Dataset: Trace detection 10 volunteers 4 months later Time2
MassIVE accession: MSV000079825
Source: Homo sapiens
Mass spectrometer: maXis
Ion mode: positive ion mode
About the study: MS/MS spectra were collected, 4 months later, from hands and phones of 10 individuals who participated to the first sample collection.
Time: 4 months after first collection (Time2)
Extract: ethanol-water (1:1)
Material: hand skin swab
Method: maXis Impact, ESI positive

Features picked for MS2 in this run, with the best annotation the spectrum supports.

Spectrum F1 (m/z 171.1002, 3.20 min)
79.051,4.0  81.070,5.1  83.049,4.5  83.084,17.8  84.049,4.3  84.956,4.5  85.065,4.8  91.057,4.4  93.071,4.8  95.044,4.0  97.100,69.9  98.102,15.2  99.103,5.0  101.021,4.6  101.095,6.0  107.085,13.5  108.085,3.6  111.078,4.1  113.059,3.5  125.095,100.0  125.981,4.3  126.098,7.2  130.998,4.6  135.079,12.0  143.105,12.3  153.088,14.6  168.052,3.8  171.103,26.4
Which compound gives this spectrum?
Ion formula C9H15O3+; adduct and structure open. Confidence 0.98.
Chance of each structure for C9H14O3 [M+H]+: 3-butyl-3-methyloxolane-2,5-dione, CCCCC1(C)CC(=O)OC1=O (5%); 3,3,4,4-tetramethyloxane-2,6-dione, CC1(C)CC(=O)OC(=O)C1(C)C (5%); 3-methyl-3-propyloxane-2,6-dione, CCCC1(C)CCC(=O)OC1=O (3%); something else (87%)
Peak assignments: 81.070: C6H9+; 83.049: C5H7O+; 83.084: C6H11+; 85.065: C5H9O+; 93.071: C7H9+; 97.100: C7H13+; 101.095: C6H13O+; 107.085: C8H11+; 125.095: C8H13O+; 135.079: C9H11O+; 143.105: C8H15O2+; 171.103: C9H15O3+ (precursor)

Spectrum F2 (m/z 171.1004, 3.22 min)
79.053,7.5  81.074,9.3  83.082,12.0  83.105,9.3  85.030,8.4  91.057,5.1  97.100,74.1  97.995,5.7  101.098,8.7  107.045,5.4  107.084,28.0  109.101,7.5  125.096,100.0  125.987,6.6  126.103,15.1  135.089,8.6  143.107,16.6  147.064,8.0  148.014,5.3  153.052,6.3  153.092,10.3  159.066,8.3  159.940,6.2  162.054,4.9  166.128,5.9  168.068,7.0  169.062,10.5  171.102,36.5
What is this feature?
Ion formula C9H15O3+; adduct and structure open. Confidence 0.98.
Chance of each structure for C9H14O3 [M+H]+: 3-butyl-3-methyloxolane-2,5-dione, CCCCC1(C)CC(=O)OC1=O (5%); 3,3,4,4-tetramethyloxane-2,6-dione, CC1(C)CC(=O)OC(=O)C1(C)C (5%); 3-methyl-3-propyloxane-2,6-dione, CCCC1(C)CCC(=O)OC1=O (3%); something else (87%)
Peak assignments: 79.053: C6H7+; 85.030: C4H5O2+; 97.100: C7H13+; 107.084: C8H11+; 109.101: C8H13+; 125.096: C8H13O+; 143.107: C8H15O2+; 153.092: C9H13O2+; 171.102: C9H15O3+ (precursor)

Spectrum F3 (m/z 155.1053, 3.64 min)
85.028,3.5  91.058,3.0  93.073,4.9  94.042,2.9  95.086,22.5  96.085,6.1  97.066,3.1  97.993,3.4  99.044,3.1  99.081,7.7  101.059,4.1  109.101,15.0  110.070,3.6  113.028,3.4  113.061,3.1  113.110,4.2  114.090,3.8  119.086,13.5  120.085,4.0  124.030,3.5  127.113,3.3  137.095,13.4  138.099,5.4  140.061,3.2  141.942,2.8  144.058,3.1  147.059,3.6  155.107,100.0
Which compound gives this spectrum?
Ion formula C9H15O2+; adduct and structure open. Confidence 0.99.
Chance of each structure for C9H14O2 [M+H]+: Octahydrocoumarin, trans-(-)-, O=C1CCC2CCCCC2O1 (12%); Boschnialactone, CC1CCC2CC(=O)OCC12 (5%); 5-cyclopentyloxolan-2-one, O=C1CCC(C2CCCC2)O1 (5%); something else (78%)
Peak assignments: 85.028: C4H5O2+; 95.086: C7H11+; 97.066: C6H9O+; 99.044: C5H7O2+; 99.081: C6H11O+; 101.059: C5H9O2+; 109.101: C8H13+; 113.061: C6H9O2+; 119.086: C9H11+; 127.113: C8H15O+; 137.095: C9H13O+; 155.107: C9H15O2+ (precursor)

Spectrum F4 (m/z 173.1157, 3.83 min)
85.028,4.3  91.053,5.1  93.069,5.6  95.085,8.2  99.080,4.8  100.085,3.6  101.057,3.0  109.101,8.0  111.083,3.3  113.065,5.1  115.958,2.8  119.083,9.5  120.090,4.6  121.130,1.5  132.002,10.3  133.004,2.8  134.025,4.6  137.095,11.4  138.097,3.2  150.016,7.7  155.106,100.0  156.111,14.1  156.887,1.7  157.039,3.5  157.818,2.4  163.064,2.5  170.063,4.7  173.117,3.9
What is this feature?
Ion C9H17O3+, likely [M+H]+ of C9H16O3; structure open. Confidence 0.95.
Chance of each structure for C9H16O3 [M+H]+: Hexacyclonate, O=C(O)CC1(CO)CCCCC1 (24%); 6-(2-hydroxybutyl)oxan-2-one, CCC(O)CC1CCCC(=O)O1 (9%); FA 9:1+1O, O=CCCCCCCCC(=O)O (8%); 8-oxo-nonanoic acid, CC(=O)CCCCCCC(=O)O (7%); something else (52%)
Peak assignments: 85.028: C4H5O2+; 91.053: C7H7+; 93.069: C7H9+; 95.085: C7H11+; 99.080: C6H11O+; 109.101: C8H13+; 137.095: C9H13O+; 155.106: C9H15O2+; 173.117: C9H17O3+ (precursor)

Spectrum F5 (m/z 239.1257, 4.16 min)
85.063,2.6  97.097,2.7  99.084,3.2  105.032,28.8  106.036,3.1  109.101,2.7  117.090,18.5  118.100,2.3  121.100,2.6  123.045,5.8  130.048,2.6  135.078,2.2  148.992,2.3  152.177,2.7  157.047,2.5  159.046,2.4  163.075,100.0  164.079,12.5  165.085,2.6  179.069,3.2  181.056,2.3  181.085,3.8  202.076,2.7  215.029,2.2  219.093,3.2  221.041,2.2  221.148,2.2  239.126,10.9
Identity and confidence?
Ion C13H19O4+, likely [M+H]+ of C13H18O4; structure open. Confidence 0.95.
Chance of each structure for C13H18O4 [M+H]+: 1-(2-hydroxypropoxy)propan-2-yl benzoate, CC(O)COCC(C)OC(=O)c1ccccc1 (30%); 3-(3-hydroxypropoxy)propyl benzoate, O=C(OCCCOCCCO)c1ccccc1 (12%); 2-(2-hydroxypropoxy)propyl benzoate, CC(O)COC(C)COC(=O)c1ccccc1 (6%); 1-(1-hydroxypropan-2-yloxy)propan-2-yl benzoate, CC(CO)OCC(C)OC(=O)c1ccccc1 (6%); 2-(1-hydroxypropan-2-yloxy)propyl benzoate, CC(CO)OC(C)COC(=O)c1ccccc1 (3%); something else (43%)
Peak assignments: 105.032: C7H5O+; 117.090: C6H13O2+; 123.045: C7H7O2+; 163.075: C10H11O2+; 239.126: C13H19O4+ (precursor)

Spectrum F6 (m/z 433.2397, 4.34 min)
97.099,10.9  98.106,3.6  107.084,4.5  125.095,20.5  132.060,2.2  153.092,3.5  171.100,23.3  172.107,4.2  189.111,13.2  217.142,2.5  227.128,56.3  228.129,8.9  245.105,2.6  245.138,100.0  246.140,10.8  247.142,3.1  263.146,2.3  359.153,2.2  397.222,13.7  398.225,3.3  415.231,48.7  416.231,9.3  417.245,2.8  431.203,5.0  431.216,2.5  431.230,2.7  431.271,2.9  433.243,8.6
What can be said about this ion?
Best ion formula, uncertain: C21H37O9+.
Peak assignments: 97.099: C7H13+; 107.084: C8H11+; 125.095: C8H13O+; 171.100: C9H15O3+; 189.111: C9H17O4+; 227.128: C12H19O4+; 245.138: C12H21O5+; 397.222: C21H33O7+; 415.231: C21H35O8+; 433.243: C21H37O9+ (precursor)

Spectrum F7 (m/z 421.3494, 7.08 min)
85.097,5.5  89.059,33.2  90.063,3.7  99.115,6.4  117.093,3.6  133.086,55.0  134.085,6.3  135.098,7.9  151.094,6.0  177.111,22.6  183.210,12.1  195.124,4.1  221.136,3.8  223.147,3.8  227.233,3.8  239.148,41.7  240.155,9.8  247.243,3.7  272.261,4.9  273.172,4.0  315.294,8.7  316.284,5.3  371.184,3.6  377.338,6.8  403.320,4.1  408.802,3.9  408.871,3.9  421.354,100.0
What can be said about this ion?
Ion formula C23H49O6+; adduct and structure open. Likely class: Organooxygen compounds. May be an in-source fragment. Confidence 0.99.
Peak assignments: 99.115: C7H15+; 183.210: C13H27+; 195.124: C8H19O5+; 239.148: C10H23O6+; 421.354: C23H49O6+ (precursor)

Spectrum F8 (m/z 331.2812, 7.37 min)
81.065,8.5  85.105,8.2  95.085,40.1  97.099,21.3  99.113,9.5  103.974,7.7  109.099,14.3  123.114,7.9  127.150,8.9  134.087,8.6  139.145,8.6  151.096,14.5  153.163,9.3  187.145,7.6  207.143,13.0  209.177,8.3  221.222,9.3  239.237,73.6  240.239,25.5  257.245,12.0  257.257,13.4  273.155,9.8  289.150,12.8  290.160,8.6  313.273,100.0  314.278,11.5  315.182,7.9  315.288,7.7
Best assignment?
Ion formula C19H39O4+; adduct and structure open. Confidence 0.92.
Peak assignments: 95.085: C7H11+; 109.099: C8H13+; 151.096: C6H15O4+; 153.163: C11H21+; 239.237: C16H31O+; 257.245: C16H33O2+; 313.273: C19H37O3+

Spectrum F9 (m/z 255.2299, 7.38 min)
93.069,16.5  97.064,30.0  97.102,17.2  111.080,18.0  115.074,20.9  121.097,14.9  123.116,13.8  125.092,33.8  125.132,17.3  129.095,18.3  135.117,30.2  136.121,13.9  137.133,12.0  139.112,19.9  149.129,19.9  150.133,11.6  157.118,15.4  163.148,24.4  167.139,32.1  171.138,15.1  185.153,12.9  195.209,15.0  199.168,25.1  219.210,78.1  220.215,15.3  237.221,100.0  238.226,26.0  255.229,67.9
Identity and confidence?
Ion formula C16H31O2+; adduct and structure open. Confidence 1.00.
Peak assignments: 93.069: C7H9+; 97.064: C6H9O+; 97.102: C7H13+; 111.080: C7H11O+; 115.074: C6H11O2+; 123.116: C9H15+; 125.132: C9H17+; 135.117: C10H15+; 137.133: C10H17+; 139.112: C9H15O+; 171.138: C10H19O2+; 185.153: C11H21O2+; 195.209: C14H27+; 199.168: C12H23O2+; 219.210: C16H27+; 237.221: C16H29O+; 255.229: C16H31O2+ (precursor)

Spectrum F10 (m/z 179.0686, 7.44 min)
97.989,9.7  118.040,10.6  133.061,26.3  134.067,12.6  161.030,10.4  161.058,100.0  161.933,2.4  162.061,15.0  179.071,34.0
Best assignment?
Ion formula C10H11O3+; adduct and structure open. Likely class: Cinnamic acids and derivatives. May be an in-source fragment. Confidence 1.00.
Peak assignments: 161.058: C10H9O2+; 179.071: C10H11O3+ (precursor)
